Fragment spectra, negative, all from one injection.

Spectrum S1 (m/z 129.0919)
strong (>30%): 129.0920 [precursor]
weak (<5%): 57.0342 [C3H5O- loss of C4H8O] 59.0136 [C2H3O2- loss of C5H10] 83.0501 [C5H7O- loss of C2H6O] 85.0293 [C4H5O2- loss of C3H8] 85.0657 [C5H9O- loss of C2H4O] 111.0453
Best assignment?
Ion C7H13O2-, likely [M-H]- of C7H14O2; structure open. Class: Fatty Acyls. (p = 0.98). tR 18.4 min. Collision energy 40.

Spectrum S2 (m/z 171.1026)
strong (>30%): 127.0762 [C7H11O2- loss of C2H4O] 171.1034 [precursor]
medium (5-30%): 59.0133 [C2H3O2- loss of C7H12O] 78.9589 96.9598 125.0971 [C8H13O- loss of CH2O2] 127.1126 [C8H15O- loss of CO2] 153.0923 [C9H13O2- loss of H2O] 159.1689
weak (<5%): 99.0451 [C5H7O2- loss of C4H8O] 147.1760 153.9498
What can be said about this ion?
The ion is C9H15O3-. (p = 0.99). tR 18.7 min. Collision energy 40.

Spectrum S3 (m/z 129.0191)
strong (>30%): 57.0343 [C3H5O- loss of C2O3] 59.0136 [C2H3O2- loss of C3H2O2] 83.0134 [C4H3O2- loss of CH2O2] 85.0292 [C4H5O2- loss of CO2] 85.0656 101.0245 [C4H5O3- loss of CO] 111.0449
What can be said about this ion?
The ion is C5H5O4-. (p = 1.00). tR 18.6 min. Collision energy 40.

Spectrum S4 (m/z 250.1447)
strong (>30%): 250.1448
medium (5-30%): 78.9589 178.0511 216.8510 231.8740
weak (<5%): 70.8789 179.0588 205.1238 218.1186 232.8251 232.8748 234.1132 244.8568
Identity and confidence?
Unassigned. tR 18.4 min. Collision energy 40.

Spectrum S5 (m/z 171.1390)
strong (>30%): 171.1389 [precursor]
medium (5-30%): 127.0763 [C7H11O2- loss of C3H8]
weak (<5%): 59.0135 [C2H3O2- loss of C8H16] 71.0499 [C4H7O- loss of C6H12O] 78.9587 96.9598 109.0656 [C7H9O- loss of C3H10O] 111.1225 127.1131 [C8H15O- loss of C2H4O] 141.0867 153.0922
What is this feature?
Ion C10H19O2-, likely [M-H]- of C10H20O2; structure open. (p = 0.96). tR 18.5 min. Collision energy 40.

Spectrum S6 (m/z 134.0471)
strong (>30%): 134.0471 [precursor]
medium (5-30%): 92.0253 [C4H2N3- loss of CH2N2] 107.0362 [C4H3N4- loss of HCN]
weak (<5%): 90.9334
Best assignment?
The ion is C5H4N5-. (p = 1.00). tR 18.4 min. Collision energy 40.

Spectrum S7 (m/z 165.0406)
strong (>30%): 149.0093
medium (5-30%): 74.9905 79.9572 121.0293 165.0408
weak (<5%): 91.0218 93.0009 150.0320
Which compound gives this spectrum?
No confident match or formula. tR 18.7 min. Collision energy 40.

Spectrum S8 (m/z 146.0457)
strong (>30%): 102.0559 [C4H8NO2- loss of CO2] 128.0353 [C5H6NO3- loss of H2O] 146.0459 [precursor]
medium (5-30%): 76.8912 118.0301 129.8636 142.0707
Best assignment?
The ion is C5H8NO4-. Class: Carboxylic acids and derivatives. (p = 1.00). tR 18.6 min. Collision energy 40.

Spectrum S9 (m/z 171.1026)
strong (>30%): 127.0764 [C7H11O2- loss of C2H4O] 171.1034 [precursor]
medium (5-30%): 59.0136 [C2H3O2- loss of C7H12O] 71.0500 [C4H7O- loss of C5H8O2] 78.9588 96.9599 99.0817 [C6H11O- loss of C3H4O2] 109.0654 [C7H9O- loss of C2H6O2] 127.1127 [C8H15O- loss of CO2]
Which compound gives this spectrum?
The ion is C9H15O3-. (p = 0.99). tR 18.5 min. Collision energy 40.

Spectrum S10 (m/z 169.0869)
strong (>30%): 125.0970 [C8H13O- loss of CO2]
medium (5-30%): 78.9589 169.0864 [precursor]
weak (<5%): 57.0342 72.9223 106.0668
Identity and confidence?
Ion C9H13O3-, likely [M-H]- of C9H14O3; structure open. (p = 0.93). tR 18.6 min. Collision energy 40.

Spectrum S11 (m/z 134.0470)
strong (>30%): 134.0471 [precursor]
medium (5-30%): 107.0362 [C4H3N4- loss of HCN]
weak (<5%): 65.0143 90.9331 92.0254 [C4H2N3- loss of CH2N2]
What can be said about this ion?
The ion is C5H4N5-. (p = 1.00). tR 18.5 min. Collision energy 40.

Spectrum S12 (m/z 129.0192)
strong (>30%): 56.0300 57.0343 [C3H5O- loss of C2O3] 59.0136 [C2H3O2- loss of C3H2O2] 83.0501 85.0294 [C4H5O2- loss of CO2] 85.0659 98.9380
Best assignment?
The ion is C5H5O4-. (p = 1.00). tR 18.4 min. Collision energy 40.

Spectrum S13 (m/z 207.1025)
strong (>30%): 93.0346 [C6H5O- loss of C6H10O2] 137.0243 [C7H5O3- loss of C5H10] 207.1023 [precursor]
medium (5-30%): 85.0657 [C5H9O- loss of C7H6O2] 91.0186
Identity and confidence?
Ion C12H15O3-, likely [M-H]- of C12H16O3; structure open. Class: Benzene and substituted derivatives. (p = 1.00). tR 18.5 min. Collision energy 40.
Possible structures for C12H16O3 [M-H]- (probability): 0.36 Isoamyl salicylate, CC(C)CCOC(=O)c1ccccc1O; 0.21 Amyl salicylate, CCCCCOC(=O)c1ccccc1O; 0.04 2-methylbutyl 2-hydroxybenzoate, CCC(C)COC(=O)c1ccccc1O; 0.39 not listed

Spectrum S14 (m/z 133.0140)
strong (>30%): 71.0137 [C3H3O2- loss of CH2O3] 107.0361 115.0037 [C4H3O4- loss of H2O]
medium (5-30%): 57.0812 72.9929 [C2HO3- loss of C2H4O2] 73.0292 75.0453 133.0137 [precursor]
Best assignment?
The ion is C4H5O5-. (p = 1.00). tR 18.5 min. Collision energy 40.

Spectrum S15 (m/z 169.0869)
strong (>30%): 125.0970 [C8H13O- loss of CO2]
medium (5-30%): 78.9591 169.0860 [precursor]
weak (<5%): 54.0360 57.0343 81.0235 97.0658 105.1003 125.0606
What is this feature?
Ion C9H13O3-, likely [M-H]- of C9H14O3; structure open. (p = 0.93). tR 18.5 min. Collision energy 40.

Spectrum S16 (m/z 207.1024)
strong (>30%): 93.0344 [C6H5O- loss of C6H10O2] 137.0243 [C7H5O3- loss of C5H10] 207.1028 [precursor]
medium (5-30%): 85.0658 [C5H9O- loss of C7H6O2] 91.0187
weak (<5%): 95.1203
What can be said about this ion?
Ion C12H15O3-, likely [M-H]- of C12H16O3; structure open. Class: Benzene and substituted derivatives. (p = 1.00). tR 18.7 min. Collision energy 40.
Possible structures for C12H16O3 [M-H]- (probability): 0.36 Isoamyl salicylate, CC(C)CCOC(=O)c1ccccc1O; 0.21 Amyl salicylate, CCCCCOC(=O)c1ccccc1O; 0.04 2-methylbutyl 2-hydroxybenzoate, CCC(C)COC(=O)c1ccccc1O; 0.39 not listed

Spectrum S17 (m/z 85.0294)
strong (>30%): 85.0294 [precursor]
medium (5-30%): 57.0343 [C3H5O- loss of CO]
weak (<5%): 55.0184 [C3H3O- loss of CH2O] 63.0810
Best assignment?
Ion C4H5O2-, likely [M-H]- of C4H6O2; structure open. (p = 0.99). tR 18.6 min. Collision energy 40.
Possible structures for C4H6O2 [M-H]- (probability): 0.34 Methacrylic acid, C=C(C)C(=O)O; 0.06 Crotonic acid, CC=CC(=O)O; 0.60 not listed

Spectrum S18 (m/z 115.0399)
strong (>30%): 71.0501 [C4H7O- loss of CO2] 97.9312 115.0400 [precursor]
medium (5-30%): 71.0138 [C3H3O2- loss of C2H4O]
Best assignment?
Ion C5H7O3-, likely [M-H]- of C5H8O3; structure open. (p = 0.98). tR 18.6 min. Collision energy 40.
Possible structures for C5H8O3 [M-H]- (probability): 0.21 Levulinic acid, CC(=O)CCC(=O)O; 0.06 3-Oxopentanoic acid, CCC(=O)CC(=O)O; 0.05 5-oxopentanoate, O=CCCCC(=O)O; 0.68 not listed

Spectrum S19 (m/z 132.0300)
strong (>30%): 88.0404 [C3H6NO2- loss of CO2] 115.0036 [C4H3O4- loss of NH3] 132.0300 [precursor]
medium (5-30%): 59.0700 61.8983 67.0300 71.0137 [C3H3O2- loss of CH3NO2] 91.0299 122.1186
Which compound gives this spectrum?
The ion is C4H6NO4-. Class: Carboxylic acids and derivatives. (p = 1.00). tR 18.4 min. Collision energy 40.

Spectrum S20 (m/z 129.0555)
strong (>30%): 57.0344 [C3H5O- loss of C3H4O2] 59.0136 [C2H3O2- loss of C4H6O] 66.9138 85.0291 [C4H5O2- loss of C2H4O] 85.0658 [C5H9O- loss of CO2] 129.0555 [precursor]
What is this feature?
The ion is C6H9O3-. (p = 1.00). tR 18.5 min. Collision energy 40.

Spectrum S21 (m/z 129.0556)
strong (>30%): 57.0344 [C3H5O- loss of C3H4O2] 59.0136 [C2H3O2- loss of C4H6O] 76.0554 85.0296 [C4H5O2- loss of C2H4O] 85.0656 [C5H9O- loss of CO2] 111.0449 [C6H7O2- loss of H2O] 129.0559 [precursor]
Identity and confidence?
The ion is C6H9O3-. (p = 1.00). tR 18.4 min. Collision energy 40.

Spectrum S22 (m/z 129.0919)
strong (>30%): 129.0920 [precursor]
weak (<5%): 57.0342 [C3H5O- loss of C4H8O] 59.0136 [C2H3O2- loss of C5H10] 64.0541 83.0139 83.0503 [C5H7O- loss of C2H6O] 85.0292 [C4H5O2- loss of C3H8] 85.0656 [C5H9O- loss of C2H4O] 111.0448
Which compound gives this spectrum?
Ion C7H13O2-, likely [M-H]- of C7H14O2; structure open. Class: Fatty Acyls. (p = 0.97). tR 18.6 min. Collision energy 40.

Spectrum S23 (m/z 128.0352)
strong (>30%): 128.0352 [precursor]
weak (<5%): 50.9012 64.9714 82.0297 [C4H4NO- loss of CH2O2]
Identity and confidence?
The ion is C5H6NO3-. (p = 1.00). tR 18.5 min. Collision energy 40.

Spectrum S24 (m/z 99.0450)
strong (>30%): 57.0344 [C3H5O- loss of C2H2O] 99.0449 [precursor]
medium (5-30%): 69.0845 71.0138 [C3H3O2- loss of C2H4] 73.0898 80.9629
Identity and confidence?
Ion C5H7O2-, likely [M-H]- of C5H8O2; structure open. (p = 0.92). tR 18.6 min. Collision energy 40.
Possible structures for C5H8O2 [M-H]- (probability): 0.32 Acetylacetone, CC(=O)CC(C)=O; 0.03 Gamma-Valerolactone, CC1CCC(=O)O1; 0.65 not listed

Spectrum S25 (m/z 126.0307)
strong (>30%): 126.0305 [precursor]
medium (5-30%): 55.0298 [C2H3N2- loss of C2HNO2] 62.0770 98.0357 [C3H4N3O- loss of CO]
Which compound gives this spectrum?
Ion C4H4N3O2-, likely [M-H]- of C4H5N3O2; structure open. (p = 0.98). tR 18.6 min. Collision energy 40.
Possible structures for C4H5N3O2 [M-H]- (probability): 0.32 6-Azathymine, Cc1n[nH]c(=O)[nH]c1=O; 0.03 5-(methylamino)-1,3,4-oxadiazole-2-carbaldehyde, CNc1nnc(C=O)o1; 0.65 not listed

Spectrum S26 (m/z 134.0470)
strong (>30%): 134.0471 [precursor]
medium (5-30%): 107.0362 [C4H3N4- loss of HCN]
weak (<5%): 65.0144 [C3HN2- loss of C2H3N3] 90.9333 92.0254 [C4H2N3- loss of CH2N2]
Best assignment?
The ion is C5H4N5-. (p = 1.00). tR 18.7 min. Collision energy 40.

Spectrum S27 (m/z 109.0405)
strong (>30%): 67.0300 [C3H3N2- loss of C2H2O] 109.0405 [precursor]
medium (5-30%): 58.0295 62.9638 64.0190 [C4H2N- loss of CH3NO] 68.0140 [C3H2NO- loss of C2H3N] 79.0299 [C4H3N2- loss of CH2O] 82.0299 [C4H4NO- loss of HCN] 90.9234 91.0752
What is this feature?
Ion C5H5N2O-, likely [M-H]- of C5H6N2O; structure open. (p = 0.96). tR 18.6 min. Collision energy 40.
Possible structures for C5H6N2O [M-H]- (probability): 0.30 1-Acetylimidazole, CC(=O)n1ccnc1; 0.10 1-acetylaziridine-2-carbonitrile, CC(=O)N1CC1C#N; 0.07 N-[(Z)-2-cyanoethenyl]acetamide, CC(=O)NC=CC#N; 0.04 N-(1-cyanoethenyl)acetamide, C=C(C#N)NC(C)=O; 0.49 not listed

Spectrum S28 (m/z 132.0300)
strong (>30%): 88.0403 [C3H6NO2- loss of CO2] 115.0034 [C4H3O4- loss of NH3] 132.0300 [precursor]
medium (5-30%): 67.0300 71.0138 [C3H3O2- loss of CH3NO2] 91.0300 114.0191 [C4H4NO3- loss of H2O]
Identity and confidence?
The ion is C4H6NO4-. Class: Carboxylic acids and derivatives. (p = 1.00). tR 18.6 min. Collision energy 40.

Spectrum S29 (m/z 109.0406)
strong (>30%): 67.0301 [C3H3N2- loss of C2H2O] 90.9235 109.0406 [precursor]
medium (5-30%): 58.0295 68.0138 [C3H2NO- loss of C2H3N] 79.0300 [C4H3N2- loss of CH2O] 81.0453 [C4H5N2- loss of CO] 82.0295 [C4H4NO- loss of HCN] 107.0605
Identity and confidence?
Ion C5H5N2O-, likely [M-H]- of C5H6N2O; structure open. (p = 0.98). tR 18.4 min. Collision energy 40.
Possible structures for C5H6N2O [M-H]- (probability): 0.30 1-Acetylimidazole, CC(=O)n1ccnc1; 0.10 1-acetylaziridine-2-carbonitrile, CC(=O)N1CC1C#N; 0.07 N-[(Z)-2-cyanoethenyl]acetamide, CC(=O)NC=CC#N; 0.04 N-(1-cyanoethenyl)acetamide, C=C(C#N)NC(C)=O; 0.49 not listed

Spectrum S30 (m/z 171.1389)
strong (>30%): 171.1390 [precursor]
weak (<5%): 57.0343 [C3H5O- loss of C7H14O] 59.0134 [C2H3O2- loss of C8H16] 78.9587 83.0500 [C5H7O- loss of C5H12O] 94.9955 96.9600 104.9852 109.0659 [C7H9O- loss of C3H10O] 114.1422 125.0977 [C8H13O- loss of C2H6O] 127.0763 [C7H11O2- loss of C3H8] 127.1120 [C8H15O- loss of C2H4O] 153.0923
Best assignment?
Ion C10H19O2-, likely [M-H]- of C10H20O2; structure open. (p = 0.95). tR 18.7 min. Collision energy 40.

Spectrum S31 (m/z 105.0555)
strong (>30%): 59.0136 [C2H3O2- loss of C2H6O] 61.0292 [C2H5O2- loss of C2H4O]
medium (5-30%): 54.9123
Best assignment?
Ion C4H9O3-, likely [M-H]- of C4H10O3; structure open. (p = 0.92). tR 18.6 min. Collision energy 40.
Possible structures for C4H10O3 [M-H]- (probability): 0.41 Diethylene glycol, OCCOCCO; 0.12 2-hydroperoxybutan-1-ol, CCC(CO)OO; 0.09 1-Deoxy-threitol, CC(O)C(O)CO; 0.38 not listed

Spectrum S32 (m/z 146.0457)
strong (>30%): 102.0560 [C4H8NO2- loss of CO2] 128.0354 [C5H6NO3- loss of H2O] 146.0458 [precursor]
medium (5-30%): 112.0271 118.0299
Identity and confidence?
The ion is C5H8NO4-. Class: Carboxylic acids and derivatives. (p = 1.00). tR 18.5 min. Collision energy 40.

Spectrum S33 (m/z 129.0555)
strong (>30%): 57.0339 [C3H5O- loss of C3H4O2] 59.0135 [C2H3O2- loss of C4H6O] 85.0294 [C4H5O2- loss of C2H4O] 85.0658 [C5H9O- loss of CO2] 111.0450 [C6H7O2- loss of H2O] 113.0000 129.0557 [precursor]
What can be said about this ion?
The ion is C6H9O3-. (p = 1.00). tR 18.7 min. Collision energy 40.

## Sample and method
Acquired on: Thermo Q Exactive HF-X Orbitrap
Sample metadata: method: data-dependent MS/MS, negative mode; run type: pooled QC; material: Brain; chromatography: HILIC; SeQuant ZIC- pHILIC (150 x 2.1mm,5um)
Data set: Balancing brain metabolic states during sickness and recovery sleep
